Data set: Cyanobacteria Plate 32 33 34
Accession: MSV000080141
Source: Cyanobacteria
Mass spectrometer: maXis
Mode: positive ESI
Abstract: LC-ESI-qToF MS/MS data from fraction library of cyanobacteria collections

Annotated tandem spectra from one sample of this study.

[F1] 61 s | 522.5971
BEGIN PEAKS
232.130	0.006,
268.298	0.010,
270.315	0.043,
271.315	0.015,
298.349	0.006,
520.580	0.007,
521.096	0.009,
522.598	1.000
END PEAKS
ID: Composition C36H76N+; not identified further. Class: Organonitrogen compounds.
Peak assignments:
270.315 C18H40N+
298.349 C20H44N+
522.598 precursor

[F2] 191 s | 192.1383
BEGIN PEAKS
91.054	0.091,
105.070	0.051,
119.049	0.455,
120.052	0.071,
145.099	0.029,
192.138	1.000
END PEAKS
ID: Composition C12H18NO+; not identified further.
Peak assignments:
91.054 C7H7+
105.070 C8H9+ loss of C4H9NO
119.049 C8H7O+ loss of C4H11N
192.138 precursor

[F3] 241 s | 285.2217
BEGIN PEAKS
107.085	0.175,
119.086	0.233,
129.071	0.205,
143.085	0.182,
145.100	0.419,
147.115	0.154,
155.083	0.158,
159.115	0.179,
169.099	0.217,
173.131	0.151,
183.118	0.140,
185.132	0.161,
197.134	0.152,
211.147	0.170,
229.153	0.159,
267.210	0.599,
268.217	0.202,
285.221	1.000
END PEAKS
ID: Composition C20H29O+; not identified further.
Peak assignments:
107.085 C8H11+
119.086 C9H11+
143.085 C11H11+
145.100 C11H13+
183.118 C14H15+
185.132 C14H17+
211.147 C16H19+ loss of C4H10O
267.210 C20H27+ loss of H2O
268.217 C20H28+•
285.221 precursor

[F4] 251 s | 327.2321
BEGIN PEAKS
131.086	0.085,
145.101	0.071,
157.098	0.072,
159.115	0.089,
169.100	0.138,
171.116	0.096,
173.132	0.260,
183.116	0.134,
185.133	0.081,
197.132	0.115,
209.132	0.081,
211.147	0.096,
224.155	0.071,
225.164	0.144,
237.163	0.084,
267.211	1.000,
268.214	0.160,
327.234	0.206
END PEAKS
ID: Composition C22H31O2+; not identified further.
Peak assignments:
131.086 C10H11+
145.101 C11H13+
169.100 C13H13+
171.116 C13H15+
173.132 C13H17+
183.116 C14H15+
185.133 C14H17+
197.132 C15H17+
209.132 C16H17+
211.147 C16H19+
225.164 C17H21+
237.163 C18H21+ loss of C4H10O2
267.211 C20H27+ loss of C2H4O2
327.234 precursor

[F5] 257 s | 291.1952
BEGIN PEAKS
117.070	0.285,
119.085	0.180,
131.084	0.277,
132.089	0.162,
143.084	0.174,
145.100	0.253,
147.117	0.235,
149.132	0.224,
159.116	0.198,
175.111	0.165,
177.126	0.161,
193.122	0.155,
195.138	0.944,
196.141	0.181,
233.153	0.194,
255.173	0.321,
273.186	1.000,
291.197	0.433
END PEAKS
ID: Composition C18H27O3+; not identified further.
Structure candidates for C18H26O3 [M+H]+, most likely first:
Ecklonialactone A, CCC1OC(=O)CCCCC=CCC=CC2C1CC1OC12 10%
not listed 90%
Peak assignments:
117.070 C9H9+
119.085 C9H11+
145.100 C11H13+
147.117 C11H15+
149.132 C11H17+
159.116 C12H15+
175.111 C12H15O+
177.126 C12H17O+
193.122 C12H17O2+ loss of C6H10O
195.138 C12H19O2+ loss of C6H8O
233.153 C15H21O2+ loss of C3H6O
255.173 C18H23O+ loss of 2 H2O
273.186 C18H25O2+ loss of H2O
291.197 precursor

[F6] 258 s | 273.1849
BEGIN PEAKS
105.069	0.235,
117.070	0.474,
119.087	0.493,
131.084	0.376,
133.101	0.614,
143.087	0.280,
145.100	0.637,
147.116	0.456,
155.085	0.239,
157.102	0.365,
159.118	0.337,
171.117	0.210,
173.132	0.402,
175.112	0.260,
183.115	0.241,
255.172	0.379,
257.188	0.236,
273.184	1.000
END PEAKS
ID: Composition C18H25O2+; not identified further.
Peak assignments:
117.070 C9H9+
133.101 C10H13+
145.100 C11H13+
147.116 C11H15+
155.085 C12H11+
157.102 C12H13+
159.118 C12H15+
171.117 C13H15+
173.132 C13H17+
175.112 C12H15O+ loss of C6H10O
273.184 precursor

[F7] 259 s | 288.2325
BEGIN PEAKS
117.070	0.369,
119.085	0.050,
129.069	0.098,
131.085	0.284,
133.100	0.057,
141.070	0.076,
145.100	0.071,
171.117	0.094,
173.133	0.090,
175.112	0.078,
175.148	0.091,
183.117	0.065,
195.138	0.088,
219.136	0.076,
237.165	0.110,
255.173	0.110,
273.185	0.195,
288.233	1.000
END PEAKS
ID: Composition C19H30NO+; not identified further.
Peak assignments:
117.070 C9H9+
119.085 C9H11+
129.069 C10H9+
131.085 C10H11+
133.100 C10H13+
141.070 C11H9+
145.100 C11H13+
171.117 C13H15+
173.133 C13H17+
175.112 C12H15O+
175.148 C13H19+
288.233 precursor

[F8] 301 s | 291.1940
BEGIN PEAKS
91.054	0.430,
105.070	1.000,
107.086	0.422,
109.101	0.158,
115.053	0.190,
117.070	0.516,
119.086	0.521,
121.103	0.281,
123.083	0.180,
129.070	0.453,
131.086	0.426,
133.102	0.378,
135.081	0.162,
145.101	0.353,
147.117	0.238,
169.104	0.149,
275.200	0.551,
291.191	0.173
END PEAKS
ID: Best ion formula, uncertain: C18H27O3+.
Peak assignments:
91.054 C7H7+
105.070 C8H9+
107.086 C8H11+
109.101 C8H13+
117.070 C9H9+
119.086 C9H11+
129.070 C10H9+
131.086 C10H11+
133.102 C10H13+
135.081 C9H11O+
145.101 C11H13+
147.117 C11H15+
